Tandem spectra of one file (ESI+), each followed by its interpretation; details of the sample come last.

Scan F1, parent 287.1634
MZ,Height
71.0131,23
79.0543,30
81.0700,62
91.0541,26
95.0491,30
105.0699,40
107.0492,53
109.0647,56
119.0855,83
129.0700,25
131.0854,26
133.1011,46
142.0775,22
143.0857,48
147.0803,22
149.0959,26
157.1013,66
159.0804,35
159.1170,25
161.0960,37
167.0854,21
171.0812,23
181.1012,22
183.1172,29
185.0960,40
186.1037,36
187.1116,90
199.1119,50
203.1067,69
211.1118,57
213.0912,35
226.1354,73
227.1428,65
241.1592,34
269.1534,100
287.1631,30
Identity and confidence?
The ion is C18H23O3+. RT 3.0 min.
Fragment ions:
- 287.1631 = precursor
- 269.1534 = C18H21O2+ loss of H2O
- 241.1592 = C17H21O+ loss of CH2O2
- 227.1428 = C16H19O+ loss of C2H4O2
- 226.1354 = C16H18O+•
- 213.0912 = C14H13O2+ loss of C4H10O
- 211.1118 = C15H15O+ loss of C3H8O2
- 203.1067 = C13H15O2+ loss of C5H8O
- 199.1119 = C14H15O+ loss of C4H8O2
- 187.1116 = C13H15O+
- 186.1037 = C13H14O+•
- 185.0960 = C13H13O+
- 183.1172 = C14H15+
- 181.1012 = C14H13+
- 171.0812 = C12H11O+
- 167.0854 = C13H11+
- 161.0960 = C11H13O+
- 159.1170 = C12H15+
- 159.0804 = C11H11O+
- 157.1013 = C12H13+
- 149.0959 = C10H13O+
- 147.0803 = C10H11O+
- 143.0857 = C11H11+
- 142.0775 = C11H10+•
- 133.1011 = C10H13+
- 131.0854 = C10H11+
- 129.0700 = C10H9+
- 119.0855 = C9H11+
- 109.0647 = C7H9O+
- 107.0492 = C7H7O+
- 105.0699 = C8H9+
- 95.0491 = C6H7O+
- 91.0541 = C7H7+
- 81.0700 = C6H9+
- 79.0543 = C6H7+
- 71.0131 = C3H3O2+

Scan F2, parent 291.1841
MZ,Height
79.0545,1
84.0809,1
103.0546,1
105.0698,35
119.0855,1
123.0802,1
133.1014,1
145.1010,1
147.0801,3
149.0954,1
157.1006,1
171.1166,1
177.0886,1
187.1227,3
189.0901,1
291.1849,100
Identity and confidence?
The ion is C20H23N2+. RT 3.0 min.
Chance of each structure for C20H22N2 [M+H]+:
- 4-phenyl-1-(2-phenylethyl)piperidine-4-carbonitrile, N#CC1(c2ccccc2)CCN(CCc2ccccc2)CC1: 0.16
- other: 0.84
Fragment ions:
- 291.1849 = precursor
- 187.1227 = C12H15N2+
- 105.0698 = C8H9+

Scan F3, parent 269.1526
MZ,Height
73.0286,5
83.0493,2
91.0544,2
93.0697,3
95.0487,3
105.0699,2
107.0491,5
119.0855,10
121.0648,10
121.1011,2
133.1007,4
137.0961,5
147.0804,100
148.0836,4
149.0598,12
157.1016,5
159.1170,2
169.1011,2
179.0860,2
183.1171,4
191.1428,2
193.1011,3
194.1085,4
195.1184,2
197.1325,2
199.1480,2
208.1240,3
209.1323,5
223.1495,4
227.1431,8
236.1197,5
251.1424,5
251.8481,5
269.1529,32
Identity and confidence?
The ion is C18H21O2+. Possibly an in-source product of F1. RT 3.0 min.
Fragment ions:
- 269.1529 = precursor
- 251.1424 = C18H19O+ loss of H2O
- 227.1431 = C16H19O+ loss of C2H2O
- 209.1323 = C16H17+ loss of C2H4O2
- 157.1016 = C12H13+
- 149.0598 = C9H9O2+
- 147.0804 = C10H11O+
- 137.0961 = C9H13O+
- 133.1007 = C10H13+
- 121.0648 = C8H9O+
- 119.0855 = C9H11+
- 107.0491 = C7H7O+
- 73.0286 = C3H5O2+

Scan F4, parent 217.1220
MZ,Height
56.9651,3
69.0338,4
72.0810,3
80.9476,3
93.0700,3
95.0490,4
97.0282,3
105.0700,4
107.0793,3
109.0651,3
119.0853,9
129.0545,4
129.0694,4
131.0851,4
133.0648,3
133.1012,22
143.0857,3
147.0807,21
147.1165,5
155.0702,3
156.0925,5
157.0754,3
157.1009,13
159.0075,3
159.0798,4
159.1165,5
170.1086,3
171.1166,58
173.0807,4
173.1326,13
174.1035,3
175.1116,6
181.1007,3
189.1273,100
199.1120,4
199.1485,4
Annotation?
The ion is C14H17O2+. RT 3.0 min.
Fragment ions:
- 199.1120 = C14H15O+ loss of H2O
- 189.1273 = C13H17O+ loss of CO
- 175.1116 = C12H15O+ loss of C2H2O
- 173.1326 = C13H17+ loss of CO2
- 171.1166 = C13H15+ loss of CH2O2
- 159.1165 = C12H15+ loss of C2H2O2
- 157.1009 = C12H13+ loss of C2H4O2
- 147.1165 = C11H15+ loss of C3H2O2
- 147.0807 = C10H11O+ loss of C4H6O
- 133.1012 = C10H13+ loss of C4H4O2
- 131.0851 = C10H11+ loss of C4H6O2
- 119.0853 = C9H11+ loss of C5H6O2
- 105.0700 = C8H9+
- 69.0338 = C4H5O+

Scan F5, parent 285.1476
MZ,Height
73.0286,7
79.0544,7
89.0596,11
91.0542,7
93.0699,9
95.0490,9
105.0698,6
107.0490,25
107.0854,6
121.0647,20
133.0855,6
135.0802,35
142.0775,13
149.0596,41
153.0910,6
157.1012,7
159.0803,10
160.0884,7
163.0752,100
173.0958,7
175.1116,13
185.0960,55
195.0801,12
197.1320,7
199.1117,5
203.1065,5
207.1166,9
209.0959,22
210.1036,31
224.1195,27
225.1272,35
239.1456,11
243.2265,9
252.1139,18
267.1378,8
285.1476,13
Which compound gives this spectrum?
The ion is C18H21O3+. RT 3.1 min.
Fragment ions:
- 285.1476 = precursor
- 267.1378 = C18H19O2+ loss of H2O
- 252.1139 = C17H16O2+•
- 225.1272 = C16H17O+ loss of C2H4O2
- 224.1195 = C16H16O+•
- 210.1036 = C15H14O+•
- 209.0959 = C15H13O+ loss of C3H8O2
- 207.1166 = C16H15+ loss of C2H6O3
- 203.1065 = C13H15O2+ loss of C5H6O
- 199.1117 = C14H15O+ loss of C4H6O2
- 197.1320 = C15H17+ loss of C3H4O3
- 195.0801 = C14H11O+ loss of C4H10O2
- 185.0960 = C13H13O+
- 175.1116 = C12H15O+
- 173.0958 = C12H13O+
- 163.0752 = C10H11O2+
- 159.0803 = C11H11O+
- 157.1012 = C12H13+
- 153.0910 = C9H13O2+
- 149.0596 = C9H9O2+
- 142.0775 = C11H10+•
- 135.0802 = C9H11O+
- 121.0647 = C8H9O+
- 107.0854 = C8H11+
- 107.0490 = C7H7O+
- 105.0698 = C8H9+
- 95.0490 = C6H7O+
- 93.0699 = C7H9+
- 91.0542 = C7H7+
- 79.0544 = C6H7+
- 73.0286 = C3H5O2+

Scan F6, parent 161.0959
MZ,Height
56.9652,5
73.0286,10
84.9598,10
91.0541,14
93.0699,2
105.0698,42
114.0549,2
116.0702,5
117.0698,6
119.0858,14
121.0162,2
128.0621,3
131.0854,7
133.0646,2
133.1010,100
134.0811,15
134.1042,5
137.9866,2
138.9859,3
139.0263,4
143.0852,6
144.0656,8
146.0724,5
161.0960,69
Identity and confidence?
The ion is C11H13O+. RT 3.1 min.
Fragment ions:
- 161.0960 = precursor
- 143.0852 = C11H11+ loss of H2O
- 133.1010 = C10H13+ loss of CO
- 131.0854 = C10H11+ loss of CH2O
- 119.0858 = C9H11+ loss of C2H2O
- 117.0698 = C9H9+ loss of C2H4O
- 105.0698 = C8H9+ loss of C3H4O
- 91.0541 = C7H7+ loss of C4H6O

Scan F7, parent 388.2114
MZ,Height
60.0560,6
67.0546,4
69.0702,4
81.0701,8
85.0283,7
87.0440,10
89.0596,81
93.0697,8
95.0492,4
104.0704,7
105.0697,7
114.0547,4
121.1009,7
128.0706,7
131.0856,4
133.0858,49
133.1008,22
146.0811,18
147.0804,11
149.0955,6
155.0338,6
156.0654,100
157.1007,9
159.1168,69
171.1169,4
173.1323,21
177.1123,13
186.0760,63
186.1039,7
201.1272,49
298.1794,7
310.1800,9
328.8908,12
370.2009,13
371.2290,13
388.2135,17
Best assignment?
The ion is C22H30NO5+. RT 3.1 min.
Fragment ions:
- 388.2135 = precursor
- 370.2009 = C22H28NO4+ loss of H2O
- 310.1800 = C20H24NO2+ loss of C2H6O3
- 298.1794 = C19H24NO2+ loss of C3H6O3
- 201.1272 = C14H17O+
- 186.0760 = C8H12NO4+
- 173.1323 = C13H17+
- 171.1169 = C13H15+
- 159.1168 = C12H15+
- 157.1007 = C12H13+
- 156.0654 = C7H10NO3+
- 155.0338 = C7H7O4+
- 149.0955 = C10H13O+
- 147.0804 = C10H11O+
- 146.0811 = C6H12NO3+
- 133.1008 = C10H13+
- 128.0706 = C6H10NO2+
- 121.1009 = C9H13+
- 114.0547 = C5H8NO2+
- 105.0697 = C8H9+
- 104.0704 = C4H10NO2+
- 93.0697 = C7H9+
- 87.0440 = C4H7O2+
- 85.0283 = C4H5O2+
- 81.0701 = C6H9+
- 69.0702 = C5H9+
- 67.0546 = C5H7+

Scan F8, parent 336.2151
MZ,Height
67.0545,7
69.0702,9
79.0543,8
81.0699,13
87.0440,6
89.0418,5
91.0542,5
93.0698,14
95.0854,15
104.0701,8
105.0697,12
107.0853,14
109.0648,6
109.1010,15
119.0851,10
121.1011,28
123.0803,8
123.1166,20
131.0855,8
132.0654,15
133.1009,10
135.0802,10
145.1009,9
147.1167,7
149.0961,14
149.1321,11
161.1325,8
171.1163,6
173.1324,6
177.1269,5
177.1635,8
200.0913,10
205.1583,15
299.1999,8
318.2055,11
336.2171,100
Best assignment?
Ion formula probably C19H30NO4+. RT 3.2 min.
Fragment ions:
- 336.2171 = precursor
- 318.2055 = C19H28NO3+ loss of H2O
- 205.1583 = C14H21O+
- 200.0913 = C9H14NO4+
- 177.1635 = C13H21+
- 177.1269 = C12H17O+
- 173.1324 = C13H17+
- 171.1163 = C13H15+
- 161.1325 = C12H17+
- 149.1321 = C11H17+
- 149.0961 = C10H13O+
- 147.1167 = C11H15+
- 145.1009 = C11H13+
- 135.0802 = C9H11O+
- 133.1009 = C10H13+
- 132.0654 = C5H10NO3+
- 131.0855 = C10H11+
- 123.1166 = C9H15+
- 123.0803 = C8H11O+
- 121.1011 = C9H13+
- 119.0851 = C9H11+
- 109.1010 = C8H13+
- 109.0648 = C7H9O+
- 107.0853 = C8H11+
- 105.0697 = C8H9+
- 104.0701 = C4H10NO2+
- 95.0854 = C7H11+
- 93.0698 = C7H9+
- 91.0542 = C7H7+
- 87.0440 = C4H7O2+
- 81.0699 = C6H9+
- 79.0543 = C6H7+
- 69.0702 = C5H9+
- 67.0545 = C5H7+

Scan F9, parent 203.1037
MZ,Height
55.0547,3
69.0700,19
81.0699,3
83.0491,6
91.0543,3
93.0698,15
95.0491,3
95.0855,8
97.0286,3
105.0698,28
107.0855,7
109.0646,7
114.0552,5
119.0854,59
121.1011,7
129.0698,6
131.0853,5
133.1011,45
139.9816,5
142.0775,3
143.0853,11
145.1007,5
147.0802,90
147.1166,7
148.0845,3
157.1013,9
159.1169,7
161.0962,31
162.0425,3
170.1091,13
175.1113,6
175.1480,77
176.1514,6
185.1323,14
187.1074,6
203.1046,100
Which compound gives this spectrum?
The ion is C11H16NaO2+. RT 3.2 min.
Fragment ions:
- 203.1046 = precursor
- 161.0962 = C11H13O+ loss of H3NaO
- 147.0802 = C10H11O+ loss of CH5NaO
- 145.1007 = C11H13+ loss of H3NaO2
- 143.0853 = C11H11+ loss of H5NaO2
- 133.1011 = C10H13+ loss of CH3NaO2
- 131.0853 = C10H11+ loss of CH5NaO2
- 129.0698 = C10H9+ loss of CH7NaO2
- 121.1011 = C9H13+ loss of C2H3NaO2
- 119.0854 = C9H11+ loss of C2H5NaO2
- 109.0646 = C7H9O+ loss of C4H7NaO
- 107.0855 = C8H11+ loss of C3H5NaO2
- 105.0698 = C8H9+ loss of C3H7NaO2
- 95.0855 = C7H11+
- 93.0698 = C7H9+
- 83.0491 = C5H7O+
- 69.0700 = C5H9+

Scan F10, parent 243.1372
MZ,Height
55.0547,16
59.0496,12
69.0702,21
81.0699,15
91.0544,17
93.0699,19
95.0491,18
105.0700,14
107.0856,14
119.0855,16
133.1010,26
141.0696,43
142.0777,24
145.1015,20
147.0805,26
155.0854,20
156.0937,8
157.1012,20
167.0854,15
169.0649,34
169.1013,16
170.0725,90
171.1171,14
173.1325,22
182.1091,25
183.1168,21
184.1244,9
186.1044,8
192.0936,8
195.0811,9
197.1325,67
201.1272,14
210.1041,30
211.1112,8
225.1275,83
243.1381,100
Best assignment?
The ion is C16H19O2+. RT 3.3 min.
Fragment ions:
- 243.1381 = precursor
- 225.1275 = C16H17O+ loss of H2O
- 211.1112 = C15H15O+ loss of CH4O
- 210.1041 = C15H14O+•
- 201.1272 = C14H17O+ loss of C2H2O
- 197.1325 = C15H17+ loss of CH2O2
- 195.0811 = C14H11O+ loss of C2H8O
- 183.1168 = C14H15+ loss of C2H4O2
- 182.1091 = C14H14+•
- 173.1325 = C13H17+ loss of C3H2O2
- 171.1171 = C13H15+ loss of C3H4O2
- 170.0725 = C12H10O+•
- 169.1013 = C13H13+ loss of C3H6O2
- 169.0649 = C12H9O+ loss of C4H10O
- 167.0854 = C13H11+ loss of C3H8O2
- 157.1012 = C12H13+ loss of C4H6O2
- 155.0854 = C12H11+ loss of C4H8O2
- 147.0805 = C10H11O+ loss of C6H8O
- 145.1015 = C11H13+ loss of C5H6O2
- 142.0777 = C11H10+•
- 141.0696 = C11H9+
- 133.1010 = C10H13+
- 119.0855 = C9H11+
- 107.0856 = C8H11+
- 105.0700 = C8H9+
- 95.0491 = C6H7O+
- 93.0699 = C7H9+
- 91.0544 = C7H7+
- 81.0699 = C6H9+
- 69.0702 = C5H9+
- 59.0496 = C3H7O+
- 55.0547 = C4H7+

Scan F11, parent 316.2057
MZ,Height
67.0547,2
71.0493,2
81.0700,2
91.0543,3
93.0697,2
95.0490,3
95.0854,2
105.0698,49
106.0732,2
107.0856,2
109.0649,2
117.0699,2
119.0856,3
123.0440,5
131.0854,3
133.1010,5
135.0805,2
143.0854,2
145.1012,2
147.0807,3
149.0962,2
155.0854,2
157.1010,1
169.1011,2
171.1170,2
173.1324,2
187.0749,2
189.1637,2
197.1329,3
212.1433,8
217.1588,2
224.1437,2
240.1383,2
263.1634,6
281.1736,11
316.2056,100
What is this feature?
Ion C23H26N+, likely [M+H]+ of C23H25N; structure open. RT 3.3 min.
Fragment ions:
- 316.2056 = precursor
- 224.1437 = C16H18N+ loss of C7H8
- 212.1433 = C15H18N+
- 197.1329 = C15H17+
- 189.1637 = C14H21+
- 171.1170 = C13H15+
- 145.1012 = C11H13+
- 133.1010 = C10H13+
- 131.0854 = C10H11+
- 119.0856 = C9H11+
- 105.0698 = C8H9+
- 95.0854 = C7H11+
- 91.0543 = C7H7+
- 81.0700 = C6H9+

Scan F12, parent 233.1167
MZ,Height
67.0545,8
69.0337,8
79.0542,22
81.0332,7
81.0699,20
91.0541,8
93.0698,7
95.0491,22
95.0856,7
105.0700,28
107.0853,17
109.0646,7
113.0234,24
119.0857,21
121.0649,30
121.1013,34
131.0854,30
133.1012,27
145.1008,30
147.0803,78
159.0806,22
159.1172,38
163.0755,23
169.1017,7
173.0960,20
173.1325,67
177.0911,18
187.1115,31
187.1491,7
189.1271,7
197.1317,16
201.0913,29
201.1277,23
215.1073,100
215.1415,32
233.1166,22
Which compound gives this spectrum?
The ion is C14H17O3+. RT 3.4 min.
Fragment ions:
- 233.1166 = precursor
- 215.1073 = C14H15O2+ loss of H2O
- 201.0913 = C13H13O2+ loss of CH4O
- 189.1271 = C13H17O+ loss of CO2
- 187.1115 = C13H15O+ loss of CH2O2
- 177.0911 = C11H13O2+ loss of C3H4O
- 173.0960 = C12H13O+ loss of C2H4O2
- 169.1017 = C13H13+ loss of CH2O2 + H2O
- 163.0755 = C10H11O2+ loss of C4H6O
- 159.1172 = C12H15+ loss of C2H2O3
- 159.0806 = C11H11O+ loss of C3H6O2
- 147.0803 = C10H11O+ loss of C4H6O2
- 145.1008 = C11H13+ loss of C3H4O3
- 133.1012 = C10H13+
- 131.0854 = C10H11+
- 121.1013 = C9H13+
- 121.0649 = C8H9O+
- 119.0857 = C9H11+
- 113.0234 = C5H5O3+
- 109.0646 = C7H9O+
- 107.0853 = C8H11+
- 105.0700 = C8H9+
- 95.0856 = C7H11+
- 95.0491 = C6H7O+
- 93.0698 = C7H9+
- 91.0541 = C7H7+
- 81.0699 = C6H9+
- 81.0332 = C5H5O+
- 79.0542 = C6H7+
- 69.0337 = C4H5O+
- 67.0545 = C5H7+

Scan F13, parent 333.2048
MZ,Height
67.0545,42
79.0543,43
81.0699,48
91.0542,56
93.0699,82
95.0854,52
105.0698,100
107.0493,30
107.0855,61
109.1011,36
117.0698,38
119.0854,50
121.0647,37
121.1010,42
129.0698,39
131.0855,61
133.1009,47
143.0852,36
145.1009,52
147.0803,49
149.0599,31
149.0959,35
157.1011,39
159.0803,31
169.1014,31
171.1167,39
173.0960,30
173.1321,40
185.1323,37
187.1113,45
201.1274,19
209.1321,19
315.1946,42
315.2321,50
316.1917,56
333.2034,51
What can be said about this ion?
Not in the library, but it fragments like 9-hydroxy-1,4a-dimethyl-7-propan-2-yl-2,3,4,9,10,10a-hexahydrophenanthrene-1-carboxylic acid (CC(C)c1ccc2c(c1)C(O)CC1C(C)(C(=O)O)CCCC21C) offset by +15.9949 = +O. So [M+H]+ of C20H28O4. Treat the relationship as a lead only. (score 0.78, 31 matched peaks). RT 3.5 min.
Fragment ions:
- 333.2034 = precursor
- 201.1274 = C14H17O+
- 187.1113 = C13H15O+
- 185.1323 = C14H17+
- 173.1321 = C13H17+
- 173.0960 = C12H13O+
- 171.1167 = C13H15+
- 169.1014 = C13H13+
- 159.0803 = C11H11O+
- 157.1011 = C12H13+
- 149.0959 = C10H13O+
- 149.0599 = C9H9O2+
- 147.0803 = C10H11O+
- 145.1009 = C11H13+
- 143.0852 = C11H11+
- 133.1009 = C10H13+
- 131.0855 = C10H11+
- 129.0698 = C10H9+
- 121.1010 = C9H13+
- 121.0647 = C8H9O+
- 119.0854 = C9H11+
- 117.0698 = C9H9+
- 109.1011 = C8H13+
- 107.0855 = C8H11+
- 107.0493 = C7H7O+
- 105.0698 = C8H9+
- 95.0854 = C7H11+
- 93.0699 = C7H9+
- 91.0542 = C7H7+
- 81.0699 = C6H9+
- 79.0543 = C6H7+
- 67.0545 = C5H7+

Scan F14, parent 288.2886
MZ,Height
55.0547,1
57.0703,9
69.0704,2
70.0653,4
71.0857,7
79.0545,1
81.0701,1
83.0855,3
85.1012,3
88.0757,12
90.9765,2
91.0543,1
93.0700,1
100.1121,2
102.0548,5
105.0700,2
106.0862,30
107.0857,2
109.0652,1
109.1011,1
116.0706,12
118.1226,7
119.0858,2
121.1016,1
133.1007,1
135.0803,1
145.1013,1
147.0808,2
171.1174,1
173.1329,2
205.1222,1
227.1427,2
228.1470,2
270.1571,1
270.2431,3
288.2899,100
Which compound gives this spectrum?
The ion is C17H38NO2+. RT 3.5 min.
Fragment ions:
- 288.2899 = precursor
- 107.0857 = C8H11+
- 85.1012 = C6H13+
- 83.0855 = C6H11+
- 71.0857 = C5H11+
- 69.0704 = C5H9+
- 57.0703 = C4H9+

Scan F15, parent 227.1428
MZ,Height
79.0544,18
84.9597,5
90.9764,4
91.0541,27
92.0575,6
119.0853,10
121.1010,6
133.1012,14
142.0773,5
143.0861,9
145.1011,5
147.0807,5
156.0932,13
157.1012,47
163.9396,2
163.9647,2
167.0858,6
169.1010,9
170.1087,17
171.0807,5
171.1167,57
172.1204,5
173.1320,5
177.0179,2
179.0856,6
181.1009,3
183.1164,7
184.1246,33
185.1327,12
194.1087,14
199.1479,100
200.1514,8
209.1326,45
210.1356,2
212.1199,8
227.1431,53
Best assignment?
The ion is C16H19O+. RT 3.6 min.
Fragment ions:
- 227.1431 = precursor
- 209.1326 = C16H17+ loss of H2O
- 199.1479 = C15H19+ loss of CO
- 194.1087 = C15H14+•
- 185.1327 = C14H17+ loss of C2H2O
- 184.1246 = C14H16+•
- 183.1164 = C14H15+ loss of C2H4O
- 179.0856 = C14H11+ loss of C2H8O
- 173.1320 = C13H17+ loss of C3H2O
- 171.1167 = C13H15+ loss of C3H4O
- 171.0807 = C12H11O+ loss of C4H8
- 170.1087 = C13H14+•
- 169.1010 = C13H13+ loss of C3H6O
- 167.0858 = C13H11+ loss of C3H8O
- 157.1012 = C12H13+ loss of C4H6O
- 156.0932 = C12H12+•
- 147.0807 = C10H11O+ loss of C6H8
- 145.1011 = C11H13+ loss of C5H6O
- 143.0861 = C11H11+ loss of C5H8O
- 133.1012 = C10H13+ loss of C6H6O
- 121.1010 = C9H13+
- 119.0853 = C9H11+
- 91.0541 = C7H7+
- 79.0544 = C6H7+

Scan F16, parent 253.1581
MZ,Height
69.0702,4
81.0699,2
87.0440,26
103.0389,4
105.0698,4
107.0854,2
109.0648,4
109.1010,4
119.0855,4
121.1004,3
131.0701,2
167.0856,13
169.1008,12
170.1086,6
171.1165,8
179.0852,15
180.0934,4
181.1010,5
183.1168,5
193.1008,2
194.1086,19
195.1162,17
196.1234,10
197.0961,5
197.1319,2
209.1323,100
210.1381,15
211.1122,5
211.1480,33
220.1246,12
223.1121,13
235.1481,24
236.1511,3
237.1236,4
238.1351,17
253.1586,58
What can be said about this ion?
The ion is C18H21O+. RT 3.6 min.
Fragment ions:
- 253.1586 = precursor
- 238.1351 = C17H18O+•
- 235.1481 = C18H19+ loss of H2O
- 223.1121 = C16H15O+ loss of C2H6
- 220.1246 = C17H16+•
- 211.1480 = C16H19+ loss of C2H2O
- 211.1122 = C15H15O+ loss of C3H6
- 209.1323 = C16H17+ loss of C2H4O
- 197.0961 = C14H13O+ loss of C4H8
- 195.1162 = C15H15+ loss of C3H6O
- 194.1086 = C15H14+•
- 183.1168 = C14H15+ loss of C4H6O
- 181.1010 = C14H13+ loss of C4H8O
- 179.0852 = C14H11+ loss of C4H10O
- 171.1165 = C13H15+ loss of C5H6O
- 169.1008 = C13H13+ loss of C5H8O
- 167.0856 = C13H11+ loss of C5H10O
- 109.1010 = C8H13+
- 109.0648 = C7H9O+

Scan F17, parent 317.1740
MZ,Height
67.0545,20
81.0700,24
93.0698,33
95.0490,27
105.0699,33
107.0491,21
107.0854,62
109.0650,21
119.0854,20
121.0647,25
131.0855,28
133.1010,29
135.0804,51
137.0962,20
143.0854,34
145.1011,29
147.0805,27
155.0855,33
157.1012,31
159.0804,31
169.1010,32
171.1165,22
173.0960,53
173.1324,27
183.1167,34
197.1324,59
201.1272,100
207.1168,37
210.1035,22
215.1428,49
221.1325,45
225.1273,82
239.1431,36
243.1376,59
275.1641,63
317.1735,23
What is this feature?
The ion is C19H25O4+. RT 3.6 min.
Fragment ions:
- 317.1735 = precursor
- 275.1641 = C17H23O3+ loss of C2H2O
- 243.1376 = C16H19O2+ loss of C3H6O2
- 239.1431 = C17H19O+ loss of C2H6O3
- 225.1273 = C16H17O+ loss of C3H8O3
- 221.1325 = C17H17+ loss of C2H8O4
- 215.1428 = C15H19O+
- 210.1035 = C15H14O+•
- 207.1168 = C16H15+
- 201.1272 = C14H17O+
- 197.1324 = C15H17+
- 183.1167 = C14H15+
- 173.1324 = C13H17+
- 173.0960 = C12H13O+
- 171.1165 = C13H15+
- 169.1010 = C13H13+
- 159.0804 = C11H11O+
- 157.1012 = C12H13+
- 155.0855 = C12H11+
- 147.0805 = C10H11O+
- 145.1011 = C11H13+
- 143.0854 = C11H11+
- 137.0962 = C9H13O+
- 135.0804 = C9H11O+
- 133.1010 = C10H13+
- 131.0855 = C10H11+
- 121.0647 = C8H9O+
- 119.0854 = C9H11+
- 109.0650 = C7H9O+
- 107.0854 = C8H11+
- 107.0491 = C7H7O+
- 105.0699 = C8H9+
- 95.0490 = C6H7O+
- 93.0698 = C7H9+
- 81.0700 = C6H9+
- 67.0545 = C5H7+

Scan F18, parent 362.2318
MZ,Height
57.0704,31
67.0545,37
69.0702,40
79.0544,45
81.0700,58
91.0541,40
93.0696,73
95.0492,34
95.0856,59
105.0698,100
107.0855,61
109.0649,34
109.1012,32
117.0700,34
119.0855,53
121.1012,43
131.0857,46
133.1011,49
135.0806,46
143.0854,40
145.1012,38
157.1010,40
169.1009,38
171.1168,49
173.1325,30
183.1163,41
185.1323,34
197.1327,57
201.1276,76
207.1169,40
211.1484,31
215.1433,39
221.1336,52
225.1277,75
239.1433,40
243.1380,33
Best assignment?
Ion formula probably C21H32NO4+. RT 3.6 min.
Fragment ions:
- 243.1380 = C16H19O2+
- 215.1433 = C15H19O+
- 211.1484 = C16H19+
- 201.1276 = C14H17O+
- 197.1327 = C15H17+
- 185.1323 = C14H17+
- 183.1163 = C14H15+
- 173.1325 = C13H17+
- 171.1168 = C13H15+
- 169.1009 = C13H13+
- 157.1010 = C12H13+
- 145.1012 = C11H13+
- 143.0854 = C11H11+
- 135.0806 = C9H11O+
- 133.1011 = C10H13+
- 131.0857 = C10H11+
- 121.1012 = C9H13+
- 119.0855 = C9H11+
- 117.0700 = C9H9+
- 109.1012 = C8H13+
- 109.0649 = C7H9O+
- 107.0855 = C8H11+
- 105.0698 = C8H9+
- 95.0856 = C7H11+
- 95.0492 = C6H7O+
- 93.0696 = C7H9+
- 91.0541 = C7H7+
- 81.0700 = C6H9+
- 79.0544 = C6H7+
- 69.0702 = C5H9+
- 67.0545 = C5H7+
- 57.0704 = C4H9+

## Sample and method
Source given for the study: environmental samples
MS platform: Q Exactive
Preparation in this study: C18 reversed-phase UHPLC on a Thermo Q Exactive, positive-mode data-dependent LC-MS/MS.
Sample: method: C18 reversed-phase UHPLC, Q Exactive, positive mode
Data set: EMP 500 Metabolomics
Keywords: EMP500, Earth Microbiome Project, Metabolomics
